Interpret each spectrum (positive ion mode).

spec = Spectrum(SpectrumId=1, PrecursorMz=796.7402, PrecursorCharge="1+", msms=[(523.4737, 1000, "C33H63O4+"), (551.5051, 554, "C35H67O4+"), (239.2377, 127, "C16H31O+"), (95.0858, 109, "C7H11+"), (109.1015, 85, "C8H13+"), (211.2063, 85, "C14H27O+"), (495.4423, 76, "C31H59O4+"), (123.1172, 53, "C9H15+")])
Interpretation: triacylglycerol; TG 46:0; C49H94O6; [M+NH4]+. Only the total of carbons and double bonds is known. Retention time: 1669 s.

spec = Spectrum(SpectrumId=2, PrecursorMz=876.8030, PrecursorCharge="1+", msms=[(577.5208, 1000, "C37H69O4+"), (603.5363, 469, "C39H71O4+"), (265.2535, 151, "C18H33O+"), (95.0858, 132, "C7H11+"), (109.1015, 82, "C8H13+"), (605.5521, 76, "C39H73O4+"), (575.5057, 74, "C37H67O4+"), (121.1015, 73, "C9H13+"), (97.1014, 66, "C7H13+"), (135.1173, 58, "C10H15+"), (239.2377, 57, "C16H31O+"), (247.2426, 47, "C18H31+")])
Interpretation: triacylglycerol; TG 52:2; C55H102O6; [M+NH4]+. Retention time: 1698 s.

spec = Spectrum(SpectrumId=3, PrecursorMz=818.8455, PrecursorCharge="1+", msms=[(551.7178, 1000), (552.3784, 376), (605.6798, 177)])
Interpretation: Unknown. Retention time: 1584 s.

spec = Spectrum(SpectrumId=4, PrecursorMz=888.8033, PrecursorCharge="1+", msms=[(589.5206, 1000, "C38H69O4+"), (603.5360, 479, "C39H71O4+"), (577.5209, 352, "C37H69O4+"), (615.5364, 309, "C40H71O4+"), (95.0871, 288), (591.5367, 250, "C38H71O4+"), (109.1029, 216), (265.2534, 204, "C18H33O+"), (121.1015, 154, "C9H13+"), (601.5202, 150, "C39H69O4+"), (135.1171, 142, "C10H15+"), (339.2900, 142, "C21H39O3+"), (97.1027, 120), (575.5055, 115, "C37H67O4+"), (617.5518, 112, "C40H73O4+"), (123.1172, 110, "C9H15+"), (587.5038, 104, "C38H67O4+"), (563.5045, 88, "C36H67O4+"), (149.1329, 86, "C11H17+"), (247.2431, 83, "C18H31+"), (251.2373, 81, "C17H31O+"), (111.1171, 73, "C8H15+"), (137.1328, 71, "C10H17+"), (313.2742, 68, "C19H37O3+"), (239.2378, 61, "C16H31O+"), (163.1485, 61, "C12H19+"), (93.0715, 56), (233.2274, 55, "C17H29+")])
Interpretation: Lipid: TG 53:3 (C56H102O6, [M+NH4]+). Retention time: 1689 s.

spec = Spectrum(SpectrumId=5, PrecursorMz=330.3375, PrecursorCharge="1+", msms=[(312.3264, 1000, "C20H42NO+"), (313.9275, 194), (287.1742, 66), (106.1198, 61), (269.2752, 44), (76.9656, 41)])
Interpretation: Composition C20H44NO2+; not identified further. Retention time: 1655 s.

spec = Spectrum(SpectrumId=6, PrecursorMz=836.7722, PrecursorCharge="1+", msms=[(563.5050, 1000, "C36H67O4+"), (551.5050, 400, "C35H67O4+"), (537.4893, 277, "C34H65O4+"), (577.5205, 273, "C37H69O4+"), (565.5208, 255, "C36H69O4+"), (549.4896, 227, "C35H65O4+"), (95.0858, 189, "C7H11+"), (239.2377, 152, "C16H31O+"), (109.1015, 131, "C8H13+"), (535.4733, 126, "C34H63O4+"), (313.2745, 116, "C19H37O3+"), (591.5361, 107, "C38H71O4+"), (97.1014, 91, "C7H13+"), (123.1172, 91, "C9H15+"), (121.1015, 83, "C9H13+"), (135.1173, 73, "C10H15+"), (137.1329, 57, "C10H17+"), (251.2377, 47, "C17H31O+"), (111.1170, 46, "C8H15+"), (265.2532, 43, "C18H33O+"), (225.2219, 42, "C15H29O+")])
Interpretation: triacylglycerol; TG 49:1; C52H98O6; [M+NH4]+. Retention time: 1688 s.

spec = Spectrum(SpectrumId=7, PrecursorMz=846.7566, PrecursorCharge="1+", msms=[(577.5206, 1000, "C37H69O4+"), (573.4896, 471, "C37H65O4+"), (547.4734, 416, "C35H63O4+"), (95.0858, 283, "C7H11+"), (313.2747, 224, "C19H37O3+"), (523.4728, 197, "C33H63O4+"), (109.1014, 192, "C8H13+"), (575.5045, 187, "C37H67O4+"), (239.2379, 176, "C16H31O+"), (549.4885, 151, "C35H65O4+"), (135.1172, 150, "C10H15+"), (265.2533, 139, "C18H33O+"), (121.1015, 138, "C9H13+"), (123.1172, 123, "C9H15+"), (551.5076, 109), (97.1013, 95, "C7H13+"), (93.0700, 76, "C7H9+"), (111.1170, 68, "C8H15+"), (339.2895, 67, "C21H39O3+"), (137.1329, 66, "C10H17+"), (149.1327, 63, "C11H17+"), (217.1956, 63, "C16H25+"), (285.2420, 60), (107.0859, 59, "C8H11+"), (133.1017, 58, "C10H13+"), (235.2067, 56, "C16H27O+"), (119.0858, 53, "C9H11+"), (247.2428, 51, "C18H31+")])
Interpretation: Lipid: TG 50:3 (C53H96O6, [M+NH4]+). Retention time: 1660 s.

spec = Spectrum(SpectrumId=8, PrecursorMz=577.5206, PrecursorCharge="1+", msms=[(577.5204, 1000, "precursor"), (95.0858, 644, "C7H11+"), (109.1015, 439, "C8H13+"), (97.1014, 338, "C7H13+"), (265.2534, 233, "C18H33O+"), (135.1173, 224, "C10H15+"), (123.1172, 204, "C9H15+"), (121.1015, 200, "C9H13+"), (239.2377, 178, "C16H31O+"), (111.1171, 135, "C8H15+"), (149.1329, 116, "C11H17+"), (247.2429, 109, "C18H31+"), (137.1328, 94, "C10H17+"), (107.0859, 78, "C8H11+"), (93.0702, 70, "C7H9+"), (151.1487, 60, "C11H19+"), (165.1642, 51, "C12H21+"), (125.1331, 43, "C9H17+"), (163.1489, 40, "C12H19+"), (153.1277, 36, "C10H17O+"), (221.2269, 36, "C16H29+")])
Interpretation: Composition C37H69O4+; not identified further. Retention time: 1732 s.

spec = Spectrum(SpectrumId=9, PrecursorMz=846.7567, PrecursorCharge="1+", msms=[(575.5055, 1000, "C37H67O4+"), (547.4742, 708, "C35H63O4+"), (237.2222, 173, "C16H29O+"), (95.0858, 143, "C7H11+"), (265.2536, 135, "C18H33O+"), (135.1173, 123, "C10H15+"), (109.1015, 119, "C8H13+"), (121.1016, 115, "C9H13+"), (577.5210, 98, "C37H69O4+"), (97.1015, 87, "C7H13+"), (123.1172, 83, "C9H15+"), (603.5366, 68, "C39H71O4+"), (219.2115, 66, "C16H27+"), (149.1331, 64, "C11H17+"), (111.1172, 49, "C8H15+"), (573.4899, 48, "C37H65O4+"), (137.1330, 47, "C10H17+"), (339.2904, 43, "C21H39O3+"), (311.2590, 43, "C19H35O3+")])
Interpretation: Level 3: TG 50:3 | C53H96O6 | [M+NH4]+. Retention time: 1638 s.

spec = Spectrum(SpectrumId=10, PrecursorMz=881.7589, PrecursorCharge="1+", msms=[(881.7593, 1000, "precursor"), (599.5027, 116, "C37H68NaO4+"), (577.5206, 109, "C37H69O4+"), (625.5184, 85, "C39H70NaO4+"), (603.5361, 68, "C39H71O4+"), (97.9737, 53), (597.4869, 43, "C37H66NaO4+"), (575.5052, 35, "C37H67O4+"), (627.5350, 19), (605.5518, 19, "C39H73O4+"), (579.5364, 14, "C37H71O4+"), (265.2536, 13, "C18H33O+"), (601.5176, 12, "C37H70NaO4+"), (95.0876, 9), (109.1034, 6), (551.5049, 6, "C35H67O4+"), (97.1033, 6), (239.2374, 6, "C16H31O+"), (123.1193, 5), (135.1194, 5)])
Interpretation: Likely formula C55H102O6 ([M+Na]+, ion C55H102NaO6+). Retention time: 1702 s.

spec = Spectrum(SpectrumId=11, PrecursorMz=878.8195, PrecursorCharge="1+", msms=[(605.5528, 1000, "C39H73O4+"), (577.5214, 767, "C37H69O4+"), (579.5369, 707, "C37H71O4+"), (551.5058, 234, "C35H67O4+"), (95.0859, 204, "C7H11+"), (109.1016, 139, "C8H13+"), (239.2380, 132, "C16H31O+"), (265.2538, 120, "C18H33O+"), (97.1015, 107, "C7H13+"), (123.1173, 85, "C9H15+"), (267.2694, 55, "C18H35O+"), (111.1173, 51, "C8H15+"), (137.1331, 49, "C10H17+")])
Interpretation: triacylglycerol; TG 52:1; C55H104O6; [M+NH4]+. Retention time: 1719 s.

spec = Spectrum(SpectrumId=12, PrecursorMz=838.7880, PrecursorCharge="1+", msms=[(565.5209, 1000, "C36H69O4+"), (551.5052, 493, "C35H67O4+"), (537.4893, 243, "C34H65O4+"), (95.0858, 148, "C7H11+"), (579.5363, 145, "C37H71O4+"), (239.2377, 129, "C16H31O+"), (109.1015, 123, "C8H13+"), (593.5516, 81, "C38H73O4+"), (97.1015, 80, "C7H13+"), (123.1173, 78, "C9H15+"), (111.1173, 42, "C8H15+"), (137.1329, 40, "C10H17+")])
Interpretation: triacylglycerol; TG 49:0; C52H100O6; [M+NH4]+. Retention time: 1706 s.

spec = Spectrum(SpectrumId=13, PrecursorMz=841.7280, PrecursorCharge="1+", msms=[(841.7289, 1000, "precursor"), (563.5057, 133, "C36H67O4+"), (585.4877, 129, "C36H66NaO4+"), (537.4899, 51, "C34H65O4+"), (577.5214, 49, "C37H69O4+"), (599.5035, 45, "C37H68NaO4+"), (559.4719, 39), (551.5056, 38, "C35H67O4+"), (573.4871, 29, "C35H66NaO4+"), (549.4897, 23, "C35H65O4+"), (571.4722, 21, "C35H64NaO4+"), (586.4911, 20), (564.5085, 19), (613.5186, 17, "C38H70NaO4+"), (591.5359, 17, "C38H71O4+"), (565.5209, 14, "C36H69O4+"), (95.0876, 13), (239.2380, 11, "C16H31O+"), (587.5045, 11), (109.1035, 10), (557.4561, 9, "C34H62NaO4+"), (535.4736, 8, "C34H63O4+"), (123.1194, 7), (538.4940, 7), (578.5231, 7), (265.2538, 7, "C18H33O+"), (523.4751, 6, "C33H63O4+"), (600.5056, 6)])
Interpretation: Likely formula C52H98O6 ([M+Na]+, ion C52H98NaO6+). Retention time: 1683 s.

spec = Spectrum(SpectrumId=14, PrecursorMz=907.7740, PrecursorCharge="1+", msms=[(907.7763, 1000, "precursor"), (625.5192, 266), (603.5371, 232, "C39H71O4+"), (100.8645, 54), (265.2537, 28, "C18H33O+")])
Interpretation: Likely formula C57H104O6 ([M+Na]+, ion C57H104NaO6+). Class: Glycerolipids. Retention time: 1694 s.

spec = Spectrum(SpectrumId=15, PrecursorMz=885.7906, PrecursorCharge="1+", msms=[(885.7919, 1000, "precursor"), (579.5371, 225, "C37H71O4+"), (601.5191, 201, "C37H70NaO4+"), (607.5684, 108, "C39H75O4+"), (629.5504, 87, "C39H74NaO4+"), (580.5403, 53), (602.5224, 43), (551.5053, 25, "C35H67O4+"), (608.5717, 24), (630.5537, 20), (573.4877, 20, "C35H66NaO4+"), (239.2380, 17, "C16H31O+"), (95.0879, 14), (267.2694, 14, "C18H35O+"), (109.1037, 11)])
Interpretation: Likely formula C55H106O6 ([M+Na]+, ion C55H106NaO6+). Retention time: 1750 s.

spec = Spectrum(SpectrumId=16, PrecursorMz=673.5914, PrecursorCharge="1+", msms=[(305.2459, 1000, "C18H34NaO2+"), (673.5906, 546, "precursor"), (369.3524, 312, "C27H45+"), (161.1328, 103, "C12H17+"), (147.1173, 100, "C11H15+"), (135.1171, 73, "C10H15+"), (175.1484, 66, "C13H19+"), (109.1015, 60, "C8H13+"), (149.1328, 53, "C11H17+"), (95.0856, 52, "C7H11+"), (243.2113, 48, "C18H27+"), (215.1800, 44, "C16H23+")])
Interpretation: Likely formula C45H78O2 ([M+Na]+, ion C45H78NaO2+). Retention time: 1747 s.

spec = Spectrum(SpectrumId=17, PrecursorMz=883.7742, PrecursorCharge="1+", msms=[(883.7747, 1000, "precursor"), (577.5203, 125, "C37H69O4+"), (605.5517, 123, "C39H73O4+"), (599.5024, 123, "C37H68NaO4+"), (627.5336, 112, "C39H72NaO4+"), (579.5359, 99, "C37H71O4+"), (601.5179, 80, "C37H70NaO4+"), (606.5549, 37), (578.5233, 36), (628.5367, 34), (600.5058, 33), (580.5397, 28), (602.5215, 23), (95.0876, 18), (265.2532, 17, "C18H33O+"), (239.2376, 16, "C16H31O+"), (551.5038, 13), (109.1035, 13), (97.1033, 11), (573.4873, 10, "C35H66NaO4+"), (267.2686, 9, "C18H35O+"), (123.1194, 8), (111.1191, 6), (137.1352, 5)])
Interpretation: Likely formula C55H104O6 ([M+Na]+, ion C55H104NaO6+). Retention time: 1722 s.

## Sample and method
Species: Homo sapiens
Mass spectrometer: LTQ Orbitrap Velos
Preparation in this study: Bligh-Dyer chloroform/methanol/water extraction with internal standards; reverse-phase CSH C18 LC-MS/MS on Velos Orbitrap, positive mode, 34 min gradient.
Treatment: viral protein ORF3a plasmid
Material: cells
Strain: HEK293T
Time: 48 h
Title: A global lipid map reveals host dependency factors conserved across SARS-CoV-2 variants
